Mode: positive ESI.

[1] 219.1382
(159.1171 100.0) = C12H15+,(219.1379 99.8) = C14H19O2+ precursor,(201.0910 36.5),(157.1015 35.4) = C12H13+,(159.0808 33.9) = C11H11O+,(201.1275 28.8) = C14H17O+,(173.1327 25.5) = C13H17+,(131.0857 24.4) = C10H11+,(105.0700 23.9) = C8H9+,(161.0963 22.1) = C11H13O+,
(183.1170 20.8) = C14H15+,(173.0962 20.4) = C12H13O+,(145.1013 19.0) = C11H13+,(119.0856 16.8) = C9H11+,(121.1013 15.5) = C9H13+,(177.1275 13.5) = C12H17O+,(133.1013 13.1) = C10H13+,(177.0911 12.8) = C11H13O2+,(81.0701 9.6) = C6H9+,(163.0756 9.2) = C10H11O2+,
(117.0701 9.0) = C9H9+,(155.0856 8.5) = C12H11+,(111.0442 8.2) = C6H7O2+,(143.0858 6.9) = C11H11+,(91.0543 6.8) = C7H7+,(191.1432 6.4) = C13H19O+,(107.0856 6.4) = C8H11+,(93.0701 6.2) = C7H9+
Annotation: The ion is C14H19O2+. Confidence 1.00. RT 7.0 min.

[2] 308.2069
(215.1280 100.0) = C11H19O4+,(273.1699 29.3) = C14H25O5+,(197.1173 20.3) = C11H17O3+,(199.1329 10.5) = C11H19O3+,(103.0754 9.9) = C5H11O2+,(125.0962 9.1) = C8H13O+,(229.1436 8.8) = C12H21O4+,(97.1013 7.5) = C7H13+,(291.1810 7.4) = C14H27O6+,(189.1123 4.3) = C9H17O4+,
(99.0441 4.3) = C5H7O2+
Annotation: Ion C14H30NO6+, likely [M+NH4]+ of C14H26O6; structure open. Likely class: Hydroxy acids and derivatives. Confidence 1.00. RT 7.1 min.
Candidates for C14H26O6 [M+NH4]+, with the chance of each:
- COCCOCCOC(=O)CCCCCCCC(=O)O (in silico) (0.13)
- none of these (0.87)

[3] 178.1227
(178.1227 100.0) = C11H16NO+ precursor,(119.0492 91.4) = C8H7O+,(105.0336 17.5) = C7H5O+,(86.0602 11.8) = C4H8NO+
Annotation: Ion C11H16NO+, likely [M+H]+ of C11H15NO; structure open. Likely class: Benzene and substituted derivatives. Confidence 0.99. RT 7.0 min.

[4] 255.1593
(111.0442 100.0) = C6H7O2+,(121.1013 25.8) = C9H13+,(219.1383 20.7) = C14H19O2+,(159.1171 19.5) = C12H15+,(119.0856 14.4) = C9H11+,(81.0701 9.4) = C6H9+,(83.0494 9.3) = C5H7O+,(183.1171 8.6) = C14H15+,(201.1276 8.2) = C14H17O+,(157.1015 8.0) = C12H13+,
(179.1068 7.7) = C11H15O2+,(133.1013 7.2) = C10H13+,(237.1485 7.0) = C14H21O3+,(109.1013 5.7) = C8H13+,(177.1274 5.4) = C12H17O+,(173.1326 5.4) = C13H17+,(177.0914 5.0) = C11H13O2+,(107.0855 4.9) = C8H11+,(161.0964 4.8) = C11H13O+,(95.0856 4.6) = C7H11+,
(129.0547 4.3) = C6H9O3+,(93.0700 4.2) = C7H9+
Annotation: Ion C14H23O4+, likely [M+H]+ of C14H22O4; structure open. Confidence 0.98. RT 7.1 min.

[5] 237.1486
(111.0442 100.0) = C6H7O2+,(121.1013 21.1) = C9H13+,(159.1171 20.1) = C12H15+,(219.1382 19.8) = C14H19O2+,(83.0494 15.8),(119.0857 15.5) = C9H11+,(179.1068 12.4) = C11H15O2+,(237.1483 11.7) = C14H21O3+ precursor,(81.0701 10.9) = C6H9+,(133.1013 9.0) = C10H13+,
(177.1275 8.1) = C12H17O+,(201.1276 7.1) = C14H17O+,(161.0963 6.5) = C11H13O+,(173.1328 6.1) = C13H17+,(101.0235 5.8),(157.1014 5.4) = C12H13+,(183.1171 5.1) = C14H15+,(131.0858 4.9) = C10H11+,(107.0857 4.8) = C8H11+,(137.0963 4.8) = C9H13O+,
(105.0700 4.8) = C8H9+,(93.0700 4.7) = C7H9+,(177.0912 4.6),(135.0807 4.2),(163.0756 4.1) = C10H11O2+
Annotation: Level 3: related to the [M+H]+ ion of 7-methylidene-10-oxo-4-propan-2-ylundec-5-enoic acid, C=C(C=CC(CCC(=O)O)C(C)C)CCC(C)=O, with -CH4 (-16.0313 Da). Likely C14H20O3, observed as [M+H]+. The formula is firmer than the structure. RT 7.1 min.

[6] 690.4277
(99.0442 100.0) = C5H7O2+,(89.0599 59.9) = C4H9O2+,(133.0860 46.3) = C6H13O3+,(99.0805 13.7) = C6H11O+,(87.0442 11.7) = C4H7O2+,(177.1123 9.9) = C8H17O4+,(81.0701 7.4) = C6H9+,(143.1068 7.1) = C8H15O2+,(117.0547 4.7) = C5H9O3+,(187.1329 4.2) = C10H19O3+
Annotation: Ion C31H64NO15+, likely [M+NH4]+ of C31H60O15; structure open. Likely class: Organooxygen compounds. Confidence 0.99. RT 7.0 min.
Candidates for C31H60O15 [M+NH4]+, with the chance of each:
- C#CCOCCOCCOCCOCCOCCOCCOCCOCCOCCOCCOCCOCCOCCOCCO (0.19)
- C=CC(=O)OCCOCCOCCOCCOCCOCCOCCOCCOCCOCCOCCOCCOCCOCC (0.06)
- none of these (0.75)

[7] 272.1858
(111.0441 100.0) = C6H7O2+,(219.1382 28.8) = C14H19O2+,(237.1487 21.5) = C14H21O3+,(121.1012 19.8) = C9H13+,(159.1170 13.3) = C12H15+,(119.0856 8.2) = C9H11+,(201.1275 7.9) = C14H17O+,(129.0547 6.8) = C6H9O3+,(83.0493 6.6) = C5H7O+,(183.1169 6.4) = C14H15+,
(179.1068 5.9) = C11H15O2+,(81.0701 5.3) = C6H9+,(161.0962 5.0) = C11H13O+,(157.1014 4.9) = C12H13+,(133.1013 4.9) = C10H13+,(177.1275 4.5) = C12H17O+,(109.1013 4.3) = C8H13+
Annotation: The ion is C14H26NO4+. Confidence 1.00. RT 7.1 min.

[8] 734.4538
(99.0442 100.0) = C5H7O2+,(89.0599 63.1) = C4H9O2+,(133.0861 46.4) = C6H13O3+,(99.0806 14.2) = C6H11O+,(87.0443 12.6) = C4H7O2+,(177.1124 11.5) = C8H17O4+,(81.0702 6.7) = C6H9+,(143.1069 6.5) = C8H15O2+,(117.0548 4.4) = C5H9O3+,(187.1333 4.3) = C10H19O3+
Annotation: Ion C33H68NO16+, likely [M+NH4]+ of C33H64O16; structure open. Confidence 0.97. RT 7.1 min.

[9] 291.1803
(215.1281 100.0) = C11H19O4+,(197.1174 26.2) = C11H17O3+,(273.1701 19.3) = C14H25O5+,(125.0963 14.8) = C8H13O+,(97.1013 13.4) = C7H13+,(199.1329 12.3) = C11H19O3+,(103.0755 10.5) = C5H11O2+,(99.0442 10.3) = C5H7O2+,(229.1431 8.6) = C12H21O4+,(107.0856 5.1) = C8H11+,
(189.1122 4.7) = C9H17O4+,(109.1013 4.3) = C8H13+,(83.0857 4.3) = C6H11+
Annotation: Ion C14H27O6+, likely [M+H]+ of C14H26O6; structure open. Confidence 0.99. RT 7.1 min.
Candidates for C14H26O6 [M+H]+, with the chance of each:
- O=C(CCCCCCCC(=O)OCCCO)OCCO (in silico) (0.10)
- COCCOCCOC(=O)CCCCCCCC(=O)O (in silico) (0.05)
- none of these (0.85)

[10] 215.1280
(215.1277 100.0) = C11H19O4+ precursor,(97.1013 21.1) = C7H13+,(125.0963 15.9) = C8H13O+,(109.1013 10.6) = C8H13+,(107.0856 7.3) = C8H11+,(95.0855 6.9) = C7H11+,(83.0858 6.9) = C6H11+,(187.0155 6.3),(81.0703 5.7) = C6H9+,(155.1068 5.3) = C9H15O2+,
(175.0155 5.1),(173.0962 4.7),(79.0545 3.7) = C6H7+,(137.0963 3.6) = C9H13O+,(197.0975 3.6),(123.0807 3.5) = C8H11O+,(119.0859 3.1) = C9H11+,(111.0807 2.9) = C7H11O+,(169.1013 2.8),(85.0650 2.6) = C5H9O+,
(91.0543 2.6) = C7H7+,(187.1113 2.6),(159.1173 2.6),(127.0756 2.5) = C7H11O2+,(99.0440 2.5) = C5H7O2+,(93.0701 2.5) = C7H9+,(157.1011 2.4),(109.0652 2.4) = C7H9O+
Annotation: The ion is C11H19O4+. Confidence 0.99. RT 7.1 min.

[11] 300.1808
(144.0657 100.0) = C6H10NO3+,(111.1170 42.5) = C8H15+,(98.0602 33.2) = C5H8NO+,(157.1225 10.3) = C9H17O2+,(283.1538 6.4) = C15H23O5+,(265.1440 6.2) = C15H21O4+
Annotation: The ion is C15H26NO5+. Likely class: Carboxylic acids and derivatives. Confidence 1.00. RT 7.0 min.

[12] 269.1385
(223.1330 100.0) = C13H19O3+,(251.1281 92.4) = C14H19O4+,(83.0493 83.9) = C5H7O+,(195.1017 60.8) = C11H15O3+,(233.1538 43.1),(167.0705 42.6) = C9H11O3+,(251.1644 36.7),(123.0805 35.7) = C8H11O+,(141.0911 33.7) = C8H13O2+,(269.1382 31.2) = C14H21O5+ precursor,
(107.0856 29.4) = C8H11+,(177.0910 28.7) = C11H13O2+,(185.0809 26.3) = C9H13O4+,(95.0856 25.6) = C7H11+,(149.0962 22.7) = C10H13O+,(137.0598 21.7) = C8H9O2+,(81.0701 20.3) = C6H9+,(207.1382 19.8) = C13H19O2+,(155.0706 19.5) = C8H11O3+,(109.0649 19.3) = C7H9O+,
(167.1068 18.7) = C10H15O2+,(127.0754 18.5) = C7H11O2+,(215.1433 16.7),(99.0441 16.7) = C5H7O2+,(125.0599 14.9) = C7H9O2+,(225.1487 14.4) = C13H21O3+,(125.0962 14.4) = C8H13O+,(101.0598 13.9) = C5H9O2+
Annotation: The ion is C14H21O5+. Confidence 1.00. RT 7.1 min.

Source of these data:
Source given for the study: environmental samples
Instrument: Q Exactive
Study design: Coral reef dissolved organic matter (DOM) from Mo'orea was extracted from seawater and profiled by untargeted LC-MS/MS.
Material: seawater DOM (PPL extract)
Method: Q Exactive LC-MS/MS, PPL extract
Setting: coral reef, Mo'orea
Title: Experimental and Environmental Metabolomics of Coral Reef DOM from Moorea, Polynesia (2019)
